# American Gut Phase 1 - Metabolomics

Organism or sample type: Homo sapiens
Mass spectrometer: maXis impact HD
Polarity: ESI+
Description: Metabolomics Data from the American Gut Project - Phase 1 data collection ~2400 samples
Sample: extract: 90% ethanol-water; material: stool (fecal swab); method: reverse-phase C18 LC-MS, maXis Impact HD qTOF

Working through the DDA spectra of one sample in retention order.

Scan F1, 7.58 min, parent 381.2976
# TALL [over 25%]
303.2685 [C21H35O+ (loss of H7NaO3)] / 118.0854 / 113.0588 [C6H9O2+] / 321.2735 / 381.2962 [C21H42NaO4+ precursor]
# MEDIUM [5 to 25%]
95.0485 [C6H7O+] / 304.2757 [C21H36O+•] / 239.2027 / 121.1034 / 103.0387 [C4H7O3+] / 135.1152 / 336.3272 / 79.0540 [C6H7+] / 93.0661
The ion is C21H42NaO4+. Another ion of the same compound would help confirm this. Confidence 0.96.

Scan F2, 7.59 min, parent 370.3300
# TALL [over 25%]
132.1014 [C6H14NO2+] / 86.0953 [C5H12N+] / 370.3293 [C22H44NO3+ precursor]
# MEDIUM [5 to 25%]
95.0841 / 352.3164 / 239.2415 / 113.0608 / 108.0706 / 85.1002 [C6H13+] / 86.0611 / 215.1784 / 83.0867 / 119.0893 / 179.0797
The ion is C22H44NO3+. Confidence 0.99.

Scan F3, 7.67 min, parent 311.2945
# TALL [over 25%]
265.2519 [C18H33O+ (loss of C2H6O)] / 311.2943 [C20H39O2+ precursor] / 247.2427
# MEDIUM [5 to 25%]
135.1168 [C10H15+] / 266.2578 / 97.1004 [C7H13+] / 149.1310 / 270.2781 / 121.1010 [C9H13+] / 81.0687 [C6H9+] / 83.0849 [C6H11+] / 248.2442 / 111.1158 [C8H15+] / 123.1157 [C9H15+]
C20H39O2+; most likely C20H38O2 as [M+H]+. No structure assigned. Class: Fatty Acyls. Confidence 0.97.

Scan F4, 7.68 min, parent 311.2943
# TALL [over 25%]
265.2515 [C18H33O+ (loss of C2H6O)] / 311.2933 [C20H39O2+ precursor] / 247.2413 [C18H31+ (loss of C2H8O2)]
# MEDIUM [5 to 25%]
121.1003 [C9H13+] / 149.1328 [C11H17+] / 83.0852 [C6H11+] / 97.0998 / 135.1181 / 81.0692 [C6H9+] / 248.2427 / 270.2793 / 266.2559 / 111.1164 [C8H15+] / 95.0840
C20H39O2+; most likely C20H38O2 as [M+H]+. No structure assigned. Confidence 0.97.

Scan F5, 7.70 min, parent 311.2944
# TALL [over 25%]
311.2923 [C20H39O2+ precursor] / 265.2523 [C18H33O+ (loss of C2H6O)] / 247.2415 [C18H31+ (loss of C2H8O2)] / 248.2411
# MEDIUM [5 to 25%]
135.1173 [C10H15+] / 149.1317 [C11H17+] / 266.2574 / 83.0851 [C6H11+] / 97.1004 [C7H13+] / 163.1476 [C12H19+] / 111.1158 [C8H15+] / 270.2771 / 151.1483 [C11H19+] / 121.0991
C20H39O2+; most likely C20H38O2 as [M+H]+. No structure assigned. Class: Fatty Acyls. Confidence 0.97.

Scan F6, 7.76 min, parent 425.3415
# TALL [over 25%]
407.3292 [C29H43O+ (loss of H2O)] / 425.3387 [C29H45O2+ precursor] / 175.1470 [C13H19+] / 161.1328 [C12H17+] / 215.1799 [C16H23+] / 177.1644 [C13H21+] / 409.3459 / 189.1620 / 201.1629 [C15H21+] / 149.1326 [C11H17+] / 408.3427 / 187.1474 [C14H19+] / 109.1017 [C8H13+] / 145.1004 [C11H13+]
The ion is C29H45O2+. Confidence 1.00.

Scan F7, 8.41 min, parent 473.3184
# TALL [over 25%]
473.3164 [C29H46O3P+ precursor] / 361.1922 [C21H30O3P+] / 417.2564 / 249.0671 [C13H14O3P+] / 305.1318 / 362.1942 / 418.2605
# MEDIUM [5 to 25%]
471.3298 / 173.0358 [C7H10O3P+] / 306.1376 / 250.0691 / 363.1941
# SHORT [up to 5%]
227.0993 / 364.1794
C29H46O3P+; most likely C29H45O3P as [M+H]+. No structure assigned. Class: Benzene and substituted derivatives. Confidence 0.91.
Structure candidates for C29H45O3P [M+H]+, most likely first: CC(C)(C)c1ccc(OP(C)(=O)Oc2ccc(C(C)(C)C)cc2C(C)(C)C)c(C(C)(C)C)c1 0.25; bis(2,4-ditert-butylphenyl) methyl phosphite, COP(Oc1ccc(C(C)(C)C)cc1C(C)(C)C)Oc1ccc(C(C)(C)C)cc1C(C)(C)C 0.14; Cc1cc(C(C)(C)C)c(OP(O)Oc2ccc(C(C)(C)C)cc2C(C)(C)C)c(C(C)(C)C)c1 0.11; something else 0.50

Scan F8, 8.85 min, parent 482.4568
# TALL [over 25%]
264.2674 [C18H34N+] / 464.4456 [C30H58NO2+ (loss of H2O)]
# MEDIUM [5 to 25%]
265.2722 / 282.2793 [C18H36NO+] / 252.2679 [C17H34N+] / 465.4440 / 446.4440 / 253.2730 / 215.1771 / 236.2311 / 480.3845 / 144.0771 / 447.4285 / 135.1148
Fragments are those of a ceramide. Mass fits Cer 18:1;O2/12:0, C30H59NO3, as [M+H]+. Double-bond positions are not determined.

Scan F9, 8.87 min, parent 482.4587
# TALL [over 25%]
264.2689 [C18H34N+] / 464.4444 [C30H58NO2+ (loss of H2O)] / 265.2742
# MEDIUM [5 to 25%]
282.2798 [C18H36NO+] / 465.4453 / 466.4544 / 233.1895 [C16H25O+] / 480.5483 / 252.2733 / 446.4298 / 242.2473 [C15H32NO+] / 392.4407 / 219.1334 / 359.1294
Level 3: Cer 18:1;O2/12:0 | C30H59NO3 | [M+H]+.

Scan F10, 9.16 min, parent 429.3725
# TALL [over 25%]
429.3729 [C29H49O2+ precursor] / 165.0904 [C10H13O2+]
# MEDIUM [5 to 25%]
427.3065 / 205.1248 / 177.1273 [C12H17O+] / 167.0680 / 303.2293 / 191.1071 [C12H15O2+]
# SHORT [up to 5%]
177.0892 / 411.3604 [C29H47O+ (loss of H2O)] / 175.1117 [C12H15O+] / 149.0933 / 179.1082 / 187.1160
The ion is C29H49O2+. Confidence 0.99.

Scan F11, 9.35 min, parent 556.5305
# TALL [over 25%]
556.5302 [C34H70NO4+ precursor] / 538.5196 [C34H68NO3+ (loss of H2O)]
# MEDIUM [5 to 25%]
270.2797 [C17H36NO+] / 252.2692 / 539.5240 / 520.5117
# SHORT [up to 5%]
124.0857 / 253.2753 / 268.2616 / 271.2837 / 240.2695 / 521.5112 / 540.5269 / 286.2744 [C17H36NO2+]
C34H70NO4+; most likely C34H69NO4 as [M+H]+. No structure assigned. Class: Sphingolipids. Confidence 0.97.

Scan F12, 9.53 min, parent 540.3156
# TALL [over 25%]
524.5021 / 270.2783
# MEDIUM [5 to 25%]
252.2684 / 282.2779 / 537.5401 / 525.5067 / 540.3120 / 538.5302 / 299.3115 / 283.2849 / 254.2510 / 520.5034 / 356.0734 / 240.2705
No confident match or formula.

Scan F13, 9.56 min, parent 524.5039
# TALL [over 25%]
264.2682 [C18H34N+] / 506.4917 [C33H64NO2+ (loss of H2O)] / 507.4970
# MEDIUM [5 to 25%]
282.2802 / 265.2708 / 252.2684 [C17H34N+] / 488.4806 [C33H62NO+ (loss of 2 H2O)]
# SHORT [up to 5%]
253.2739 / 266.2737 / 489.5009 / 522.5975 / 278.2832 / 508.4978 / 107.0872
Lipid: Cer 18:1;O2/15:0 (C33H65NO3, [M+H]+). Possibly an in-source product of F12.

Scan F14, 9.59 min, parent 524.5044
# TALL [over 25%]
264.2685 [C18H34N+] / 506.4902 [C33H64NO2+ (loss of H2O)] / 507.4971
# MEDIUM [5 to 25%]
252.2711 / 265.2680 / 508.5031 / 282.2784 [C18H36NO+] / 489.4822 / 488.4821 [C33H62NO+ (loss of 2 H2O)] / 522.5931
# SHORT [up to 5%]
476.5063 / 208.9119 / 283.2786 / 147.1170
Level 3: Cer 18:1;O2/15:0 | C33H65NO3 | [M+H]+. Possibly an in-source product of F12.

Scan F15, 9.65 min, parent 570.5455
# TALL [over 25%]
570.5466 [C35H72NO4+ precursor] / 552.5338 [C35H70NO3+ (loss of H2O)] / 284.2932 [C18H38NO+]
# MEDIUM [5 to 25%]
553.5391 / 266.2858 / 534.5241 [C35H68NO2+ (loss of 2 H2O)] / 302.3072 / 551.5144 / 535.5221
# SHORT [up to 5%]
268.2619 [C17H34NO+] / 285.2918 / 254.2858 / 511.4944 / 99.0796 [C6H11O+]
[M+H]+ of Cer 35:0;O3, C35H71NO4. Confidence 0.95.

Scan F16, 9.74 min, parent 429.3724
# TALL [over 25%]
429.3725 [C29H49O2+ precursor] / 165.0907 [C10H13O2+]
# MEDIUM [5 to 25%]
205.1217 [C13H17O2+] / 163.1114 [C11H15O+] / 164.0832 [C10H12O2+•] / 177.0914 [C11H13O2+]
# SHORT [up to 5%]
219.1375 [C14H19O2+] / 191.1064 [C12H15O2+] / 166.0934 / 149.0965 [C10H13O+] / 427.3013 / 233.1530 [C15H21O2+] / 303.2342 / 137.0939
The ion is C29H49O2+. Class: Prenol lipids. Confidence 0.96.

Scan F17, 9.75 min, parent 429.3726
# TALL [over 25%]
429.3723 [C29H49O2+ precursor] / 165.0908 [C10H13O2+]
# MEDIUM [5 to 25%]
163.1112 [C11H15O+] / 205.1225 [C13H17O2+]
# SHORT [up to 5%]
166.0944 / 191.1060 [C12H15O2+] / 177.0910 [C11H13O2+] / 164.0823 / 149.0956 [C10H13O+] / 219.1386 / 175.1116 [C12H15O+] / 427.3037 / 233.1534 [C15H21O2+] / 137.0961 [C9H13O+]
The ion is C29H49O2+. Class: Prenol lipids. Confidence 0.96.

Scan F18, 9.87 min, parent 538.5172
# TALL [over 25%]
264.2677 [C18H34N+] / 520.5101 [C34H66NO2+ (loss of H2O)] / 282.2785 [C18H36NO+]
# MEDIUM [5 to 25%]
265.2731 / 536.5851 / 521.5134 / 252.2678 [C17H34N+] / 283.2852 / 256.2620 [C16H34NO+] / 279.2919 / 509.4105 / 283.2585 / 284.2942 [C18H38NO+] / 502.4865
Head-group and chain ions give ceramide: Cer 18:1;O2/16:0, C34H67NO3, [M+H]+.

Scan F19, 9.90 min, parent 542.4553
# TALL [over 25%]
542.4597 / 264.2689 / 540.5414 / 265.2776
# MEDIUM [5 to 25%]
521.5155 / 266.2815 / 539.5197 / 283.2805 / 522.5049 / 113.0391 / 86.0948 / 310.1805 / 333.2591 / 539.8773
Not annotated.

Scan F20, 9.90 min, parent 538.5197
# TALL [over 25%]
264.2689 [C18H34N+] / 282.2801 / 520.5063 [C34H66NO2+ (loss of H2O)] / 521.5115 / 538.5151 [C34H68NO3+ precursor]
# MEDIUM [5 to 25%]
270.2791 [C17H36NO+] / 536.5775 / 265.2772 / 256.2640 [C16H34NO+] / 281.2935 / 502.5023 / 283.2769 / 253.2709 / 237.2701
Level 3: Cer 18:1;O2/16:0 | C34H67NO3 | [M+H]+.
